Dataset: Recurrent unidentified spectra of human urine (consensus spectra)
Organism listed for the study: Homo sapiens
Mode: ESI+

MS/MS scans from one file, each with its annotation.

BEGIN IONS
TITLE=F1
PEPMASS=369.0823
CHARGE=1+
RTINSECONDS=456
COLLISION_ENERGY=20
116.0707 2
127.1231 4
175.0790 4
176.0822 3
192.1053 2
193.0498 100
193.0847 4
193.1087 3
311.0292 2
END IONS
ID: C16H17O10+; most likely C16H16O10 as [M+H]+. No structure assigned.
Peak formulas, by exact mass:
m/z 193.0498 C10H9O4+

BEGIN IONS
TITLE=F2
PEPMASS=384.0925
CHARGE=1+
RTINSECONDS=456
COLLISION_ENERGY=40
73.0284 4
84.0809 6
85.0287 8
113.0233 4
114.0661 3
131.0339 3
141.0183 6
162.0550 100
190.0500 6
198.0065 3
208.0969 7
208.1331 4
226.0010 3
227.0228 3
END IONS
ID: C16H18NO10+; most likely C16H17NO10 as [M+H]+. No structure assigned.
Peak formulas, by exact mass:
m/z 208.0969 C11H14NO3+
m/z 190.0500 C10H8NO3+
m/z 162.0550 C9H8NO2+
m/z 141.0183 C6H5O4+
m/z 113.0233 C5H5O3+
m/z 85.0287 C4H5O2+
m/z 84.0809 C5H10N+

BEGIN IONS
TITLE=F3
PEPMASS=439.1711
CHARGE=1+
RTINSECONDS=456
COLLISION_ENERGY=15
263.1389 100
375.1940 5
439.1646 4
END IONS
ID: C20H27N2O9+; most likely C20H26N2O9 as [M+H]+. No structure assigned.
Peak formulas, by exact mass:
m/z 263.1389 C14H19N2O3+
Structure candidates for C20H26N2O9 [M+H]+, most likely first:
CC(C)C1NC(=O)C(Cc2ccc(OC3OC(C(=O)O)C(O)C(O)C3O)cc2)NC1=O (in silico), p=0.21
other, p=0.79

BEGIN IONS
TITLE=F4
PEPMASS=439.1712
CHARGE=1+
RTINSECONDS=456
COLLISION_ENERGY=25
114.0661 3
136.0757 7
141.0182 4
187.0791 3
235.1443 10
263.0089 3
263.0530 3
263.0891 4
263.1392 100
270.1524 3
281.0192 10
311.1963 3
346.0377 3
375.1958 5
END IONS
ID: C20H27N2O9+; most likely C20H26N2O9 as [M+H]+. No structure assigned.
Peak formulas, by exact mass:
m/z 263.1392 C14H19N2O3+
m/z 235.1443 C13H19N2O2+
m/z 136.0757 C8H10NO+
Structure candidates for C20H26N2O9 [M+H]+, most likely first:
CC(C)C1NC(=O)C(Cc2ccc(OC3OC(C(=O)O)C(O)C(O)C3O)cc2)NC1=O (in silico), p=0.21
other, p=0.79

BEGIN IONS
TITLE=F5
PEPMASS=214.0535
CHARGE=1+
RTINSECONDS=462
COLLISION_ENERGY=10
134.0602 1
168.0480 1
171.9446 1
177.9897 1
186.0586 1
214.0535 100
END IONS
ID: C9H12NO3S+; most likely C9H11NO3S as [M+H]+. No structure assigned.
Peak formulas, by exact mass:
m/z 214.0535 C9H12NO3S+ precursor
m/z 186.0586 C8H12NO2S+
m/z 168.0480 C8H10NOS+
m/z 134.0602 C8H8NO+

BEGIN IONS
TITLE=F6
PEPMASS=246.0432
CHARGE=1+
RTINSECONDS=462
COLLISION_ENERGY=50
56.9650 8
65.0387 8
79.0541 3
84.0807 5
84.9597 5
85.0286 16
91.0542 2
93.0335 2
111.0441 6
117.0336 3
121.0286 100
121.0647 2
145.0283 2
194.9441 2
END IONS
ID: Ion formula C9H12NO5S+; adduct and structure open.
Peak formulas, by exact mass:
m/z 121.0286 C7H5O2+
m/z 111.0441 C6H7O2+
m/z 85.0286 C4H5O2+
m/z 84.0807 C5H10N+
m/z 65.0387 C5H5+

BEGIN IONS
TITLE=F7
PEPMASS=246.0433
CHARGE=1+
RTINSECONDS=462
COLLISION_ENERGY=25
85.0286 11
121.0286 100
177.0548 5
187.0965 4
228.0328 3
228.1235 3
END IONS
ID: Ion formula C9H12NO5S+; adduct and structure open.
Peak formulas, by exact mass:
m/z 121.0286 C7H5O2+
m/z 85.0286 C4H5O2+

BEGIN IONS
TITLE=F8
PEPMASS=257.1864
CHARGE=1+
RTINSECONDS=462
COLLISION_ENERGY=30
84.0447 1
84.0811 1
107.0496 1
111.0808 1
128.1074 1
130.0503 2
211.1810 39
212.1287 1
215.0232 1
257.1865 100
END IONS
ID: C13H25N2O3+; most likely C13H24N2O3 as [M+H]+. No structure assigned.
Peak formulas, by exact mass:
m/z 257.1865 C13H25N2O3+ precursor
m/z 211.1810 C12H23N2O+
m/z 130.0503 C5H8NO3+

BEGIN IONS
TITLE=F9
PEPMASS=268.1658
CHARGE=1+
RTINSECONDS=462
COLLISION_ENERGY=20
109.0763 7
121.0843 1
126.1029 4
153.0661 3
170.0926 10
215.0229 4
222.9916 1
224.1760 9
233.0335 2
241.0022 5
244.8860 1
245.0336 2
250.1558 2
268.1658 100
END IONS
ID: C13H22N3O3+; most likely C13H21N3O3 as [M+H]+. No structure assigned. Class: Carboxylic acids and derivatives.
Peak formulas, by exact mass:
m/z 268.1658 C13H22N3O3+ precursor
m/z 250.1558 C13H20N3O2+
m/z 224.1760 C12H22N3O+
m/z 170.0926 C7H12N3O2+
m/z 153.0661 C7H9N2O2+
m/z 126.1029 C6H12N3+
m/z 109.0763 C6H9N2+
Structure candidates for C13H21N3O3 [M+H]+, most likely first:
CCCCCC(=O)NC(Cc1cncn1C)C(=O)O (in silico), p=0.17
other, p=0.83

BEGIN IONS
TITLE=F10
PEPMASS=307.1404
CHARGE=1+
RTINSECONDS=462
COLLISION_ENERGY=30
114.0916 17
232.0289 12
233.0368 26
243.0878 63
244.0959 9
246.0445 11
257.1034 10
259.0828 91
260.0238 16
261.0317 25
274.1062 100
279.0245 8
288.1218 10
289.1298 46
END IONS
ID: C14H19N4O4+; most likely C14H18N4O4 as [M+H]+. No structure assigned.
Peak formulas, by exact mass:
m/z 289.1298 C14H17N4O3+
m/z 274.1062 C13H14N4O3+•
m/z 259.0828 C12H11N4O3+
m/z 257.1034 C13H13N4O2+
m/z 243.0878 C12H11N4O2+
m/z 114.0916 C6H12NO+
Structure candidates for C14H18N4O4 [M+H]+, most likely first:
Trimethoprim impurity c, COc1cc(C(O)c2cnc(N)nc2N)cc(OC)c1OC, p=0.36
COc1cc(Cc2cnc(=N)n(O)c2N)cc(OC)c1OC, p=0.04
other, p=0.60

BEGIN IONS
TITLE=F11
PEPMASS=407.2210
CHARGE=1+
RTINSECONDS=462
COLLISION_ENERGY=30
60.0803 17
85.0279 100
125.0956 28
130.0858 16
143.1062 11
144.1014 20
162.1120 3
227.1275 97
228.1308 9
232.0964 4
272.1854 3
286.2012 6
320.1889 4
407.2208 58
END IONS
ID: C18H35N2O6S+; most likely C18H34N2O6S as [M+H]+. No structure assigned.
Peak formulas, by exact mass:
m/z 407.2208 C18H35N2O6S+ precursor
m/z 320.1889 C15H30NO4S+
m/z 286.2012 C15H28NO4+
m/z 227.1275 C12H19O4+
m/z 144.1014 C7H14NO2+
m/z 143.1062 C8H15O2+
m/z 130.0858 C6H12NO2+
m/z 125.0956 C8H13O+
m/z 85.0279 C4H5O2+
m/z 60.0803 C3H10N+
Structure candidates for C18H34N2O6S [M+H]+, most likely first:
CCCCCC(CC(=O)OC(CC(=O)[O-])C[N+](C)(C)C)SCC(N)C(=O)O (in silico), p=0.19
other, p=0.81

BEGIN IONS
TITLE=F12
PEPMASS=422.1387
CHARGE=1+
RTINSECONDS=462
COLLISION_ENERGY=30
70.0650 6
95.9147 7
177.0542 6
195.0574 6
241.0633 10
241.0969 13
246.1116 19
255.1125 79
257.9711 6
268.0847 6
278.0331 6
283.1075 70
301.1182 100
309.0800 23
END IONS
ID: Ion formula C19H24N3O6S+; adduct and structure open.
Peak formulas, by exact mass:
m/z 309.0800 C15H17O5S+
m/z 301.1182 C16H17N2O4+
m/z 283.1075 C16H15N2O3+
m/z 255.1125 C15H15N2O2+
m/z 241.0969 C14H13N2O2+
m/z 177.0542 C10H9O3+
m/z 70.0650 C4H8N+
